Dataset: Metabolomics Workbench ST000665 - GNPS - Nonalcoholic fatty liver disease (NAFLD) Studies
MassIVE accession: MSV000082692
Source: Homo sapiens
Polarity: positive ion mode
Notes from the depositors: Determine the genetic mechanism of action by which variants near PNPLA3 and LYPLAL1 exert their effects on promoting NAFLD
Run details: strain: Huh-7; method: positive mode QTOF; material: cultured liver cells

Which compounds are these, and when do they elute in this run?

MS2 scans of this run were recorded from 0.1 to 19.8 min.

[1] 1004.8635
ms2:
- [339.2881, 17, "C21H39O3+"]
- [627.5297, 31]
- [629.5455, 18]
- [631.5638, 21, "C41H75O4+"]
- [649.5157, 24]
- [651.5350, 13, "C43H71O4+"]
- [653.5507, 37, "C43H73O4+"]
- [655.5630, 82]
- [657.5778, 62]
- [659.5944, 151]
- [677.5490, 15, "C45H73O4+"]
- [679.5615, 11]
- [681.5783, 59]
- [683.5941, 16]
- [703.5598, 10]
- [705.5779, 69]
- [987.8359, 112, "C65H111O6+ (NH3 lost)"]
- [1004.8592, 999, "precursor"]
[2] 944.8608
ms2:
- [589.5190, 39, "C38H69O4+"]
- [591.5331, 41, "C38H71O4+"]
- [593.5477, 68]
- [603.5350, 67, "C39H71O4+"]
- [605.5481, 76, "C39H73O4+"]
- [617.5482, 138, "C40H73O4+"]
- [619.5631, 87]
- [629.5492, 53, "C41H73O4+"]
- [631.5645, 139, "C41H75O4+"]
- [633.5798, 38, "C41H77O4+"]
- [643.5644, 189, "C42H75O4+"]
- [645.5801, 303, "C42H77O4+"]
- [657.5767, 68]
- [659.5918, 57]
- [671.5956, 84, "C44H79O4+"]
- [673.6108, 52, "C44H81O4+"]
- [927.8306, 93]
- [944.8577, 999, "precursor"]
[3] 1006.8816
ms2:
- [339.2903, 14, "C21H39O3+"]
- [603.5296, 39]
- [605.5477, 17]
- [629.5480, 51, "C41H73O4+"]
- [631.5641, 64, "C41H75O4+"]
- [653.5452, 12]
- [655.5645, 115, "C43H75O4+"]
- [657.5833, 21, "C43H77O4+"]
- [679.5623, 43]
- [681.5768, 39]
- [683.5941, 16]
- [705.5809, 16, "C47H77O4+"]
- [707.5939, 150]
- [709.6096, 9]
- [733.6091, 14]
- [971.8366, 17]
- [989.8495, 184, "C65H113O6+ (NH3 lost)"]
- [1006.8742, 999, "precursor"]
[4] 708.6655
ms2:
- [135.1167, 21]
- [147.1178, 31]
- [189.1661, 23]
- [201.1612, 21]
- [217.1975, 33]
- [243.2087, 37]
- [245.2273, 22]
- [257.2249, 33]
- [259.2434, 27]
- [287.2691, 53]
- [301.2867, 65]
- [369.3517, 999, "C27H45+"]
- [381.3575, 66]
- [383.3647, 395]
- [590.6530, 62]
- [592.6578, 32]
- [691.6479, 30]
- [708.6583, 440, "precursor"]
[5] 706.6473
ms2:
- [135.1175, 16]
- [147.1165, 20]
- [161.1317, 36]
- [175.1481, 18]
- [184.0718, 40]
- [219.2132, 14]
- [233.2268, 17]
- [257.2288, 16]
- [259.2431, 13]
- [273.2601, 14]
- [287.2733, 23]
- [301.2867, 31]
- [313.2874, 26]
- [369.3507, 999, "C27H45+"]
- [383.3664, 193, "C28H47+"]
- [647.5676, 17]
- [689.6155, 44]
- [706.6511, 294, "precursor"]
[6] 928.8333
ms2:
- [289.2531, 119, "C20H33O+"]
- [313.2740, 97, "C19H37O3+"]
- [317.2840, 163, "C22H37O+"]
- [339.2893, 142, "C21H39O3+"]
- [551.5016, 122, "C35H67O4+"]
- [577.5148, 808]
- [579.5311, 185]
- [601.5166, 203]
- [603.5308, 571]
- [605.5458, 790]
- [627.5311, 540]
- [629.5449, 945]
- [631.5645, 240, "C41H75O4+"]
- [655.5614, 725]
- [657.5804, 195, "C43H77O4+"]
- [893.7913, 237]
- [911.8000, 723]
- [928.8238, 999, "precursor"]
[7] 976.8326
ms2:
- [311.2360, 22, "C22H31O+"]
- [313.2545, 12]
- [339.2892, 33, "C21H39O3+"]
- [601.5172, 16]
- [603.5317, 60]
- [625.5177, 31, "C41H69O4+"]
- [627.5312, 42]
- [629.5479, 175, "C41H73O4+"]
- [631.5634, 400]
- [649.5157, 96]
- [651.5285, 51]
- [653.5475, 63]
- [655.5641, 60, "C43H75O4+"]
- [677.5471, 164]
- [703.5612, 14]
- [941.7957, 13]
- [959.8020, 167]
- [976.8250, 999, "precursor"]
[8] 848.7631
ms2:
- [265.2558, 5]
- [313.2713, 5]
- [547.4713, 16, "C35H63O4+"]
- [548.4811, 6]
- [549.4863, 374, "C35H65O4+"]
- [551.5056, 31, "C35H67O4+"]
- [575.5013, 274, "C37H67O4+"]
- [576.5024, 8]
- [577.5175, 306, "C37H69O4+"]
- [579.5332, 7]
- [603.5327, 67, "C39H71O4+"]
- [831.7393, 17]
- [848.7669, 999, "precursor"]
[9] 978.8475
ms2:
- [311.2381, 15, "C22H31O+"]
- [313.2581, 14]
- [339.2876, 14]
- [605.5507, 27, "C39H73O4+"]
- [627.5344, 37, "C41H71O4+"]
- [629.5487, 60, "C41H73O4+"]
- [631.5646, 155, "C41H75O4+"]
- [633.5790, 259]
- [649.5187, 36, "C43H69O4+"]
- [651.5321, 46, "C43H71O4+"]
- [653.5450, 16]
- [655.5641, 74, "C43H75O4+"]
- [657.5806, 37, "C43H77O4+"]
- [677.5469, 47]
- [679.5658, 83, "C45H75O4+"]
- [705.5820, 19, "C47H77O4+"]
- [961.8201, 130, "C63H109O6+ (NH3 lost)"]
- [978.8426, 999, "precursor"]
[10] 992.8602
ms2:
- [615.5366, 15, "C40H71O4+"]
- [617.5568, 16]
- [619.5678, 21, "C40H75O4+"]
- [627.5306, 11]
- [629.5530, 18, "C41H73O4+"]
- [641.5463, 40]
- [643.5629, 24]
- [645.5763, 32]
- [655.5664, 53, "C43H75O4+"]
- [657.5756, 17]
- [669.5775, 36]
- [679.5597, 15]
- [693.5809, 49, "C46H77O4+"]
- [719.5975, 17, "C48H79O4+"]
- [910.7866, 231, "C58H104NO6+ (C6H10 lost)"]
- [975.8367, 118, "C64H111O6+ (NH3 lost)"]
- [985.8112, 12]
- [992.8600, 999, "precursor"]
[11] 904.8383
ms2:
- [577.5173, 58, "C37H69O4+"]
- [579.5413, 11]
- [603.5328, 189, "C39H71O4+"]
- [604.5355, 116]
- [605.5467, 470]
- [631.5643, 67, "C41H75O4+"]
- [633.5829, 5]
- [887.8025, 6]
- [904.8253, 999, "precursor"]
[12] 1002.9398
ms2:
- [549.4863, 7]
- [577.5092, 21]
- [589.5137, 55]
- [591.5324, 15, "C38H71O4+"]
- [603.5320, 139]
- [605.5459, 24]
- [617.5461, 68]
- [675.6229, 20]
- [689.6360, 78, "C44H83NO4+•"]
- [691.6559, 7]
- [701.6384, 34]
- [703.6558, 350]
- [715.6603, 13]
- [717.6743, 53, "C47H89O4+"]
- [729.6759, 35, "C48H89O4+"]
- [731.6863, 24]
- [985.8973, 18]
- [1002.9360, 999, "precursor"]
[13] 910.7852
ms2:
- [561.4873, 23, "C36H65O4+"]
- [563.5010, 173]
- [565.5176, 132, "C36H69O4+"]
- [575.5018, 187, "C37H67O4+"]
- [577.5173, 26, "C37H69O4+"]
- [587.5015, 35, "C38H67O4+"]
- [589.5162, 101]
- [601.5176, 27, "C39H69O4+"]
- [611.5024, 99, "C40H67O4+"]
- [613.5192, 24, "C40H69O4+"]
- [623.5020, 44, "C41H67O4+"]
- [625.5164, 48]
- [637.5157, 61]
- [639.5316, 65]
- [641.5463, 46]
- [828.7128, 51, "C52H94NO6+ (C6H10 lost)"]
- [893.7529, 119]
- [910.7798, 999, "precursor"]
[14] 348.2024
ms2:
- [59.0625, 22]
- [69.0364, 41]
- [98.9850, 49]
- [100.1113, 23]
- [113.0600, 999, "C6H9O2+"]
- [176.9883, 20]
- [228.9629, 23]
- [263.0238, 19]
- [276.8955, 108]
- [294.9050, 85]
- [295.2277, 23]
- [313.2471, 34]
- [313.2750, 64]
- [330.9991, 38]
- [331.1746, 87, "C16H27O7+ (NH3 lost)"]
- [331.2675, 21]
- [331.2844, 42]
- [348.2015, 532, "precursor"]
[15] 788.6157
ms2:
- [184.0734, 178, "C5H15NO4P+"]
- [185.0756, 7]
- [603.5333, 13, "C39H71O4+"]
- [647.5090, 6]
- [788.6127, 999, "precursor"]

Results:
1 (1004.8635): [M+NH4]+ of TG 62:8, C65H110O6 (rule-based lipid annotation). Retention 10.8 min.
2 (944.8608): Formula only (level 4): ion C60H114NO6+; adduct uncertain. Retention 11.0 min.
3 (1006.8816): Level 3: TG 62:7 | C65H112O6 | [M+NH4]+. Retention 10.9 min.
4 (708.6655): cholesteryl ester; CE 21:2; C48H82O2; [M+NH4]+. Retention 11.2 min.
5 (706.6473): Fragments are those of a cholesteryl ester. Mass fits CE 21:3, C48H80O2, as [M+NH4]+. Retention 11.0 min.
6 (928.8333): The ion is best explained as C59H110NO6+. Retention 10.8 min.
7 (976.8326): Level 3: TG 60:8 | C63H106O6 | [M+NH4]+. Retention 10.6 min.
8 (848.7631): C53H102NO6+; most likely C53H98O6 as [M+NH4]+. No structure assigned. Likely class: Glycerolipids. Retention 13.0 min.
9 (978.8475): Lipid: TG 60:7 (C63H108O6, [M+NH4]+). Retention 10.8 min.
10 (992.8602): Ion formula C64H114NO6+; adduct and structure open. Likely class: Glycerolipids. Retention 10.8 min.
11 (904.8383): TG 54:2, C57H106O6, [M+NH4]+ (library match). Belongs to triacylglycerol. Retention 16.6 min.
12 (1002.9398): Formula only (level 4): ion C64H124NO6+; adduct uncertain. Retention 11.8 min.
13 (910.7852): Level 4: C58H104NO6+. Retention 10.3 min.
14 (348.2024): C16H30NO7+; most likely C16H26O7 as [M+NH4]+. No structure assigned. Retention 19.4 min.
Candidates for C16H26O7 [M+NH4]+, with the chance of each: Tetraethylene glycol dimethacrylate, C=C(C)C(=O)OCCOCCOCCOCCOC(=O)C(=C)C, p=0.60; something else, p=0.40
15 (788.6157): Lipid PC 36:1 (C44H86NO8P, [M+H]+); chains and positions are not fixed. Estimated probability 0.92. Retention 16.3 min.
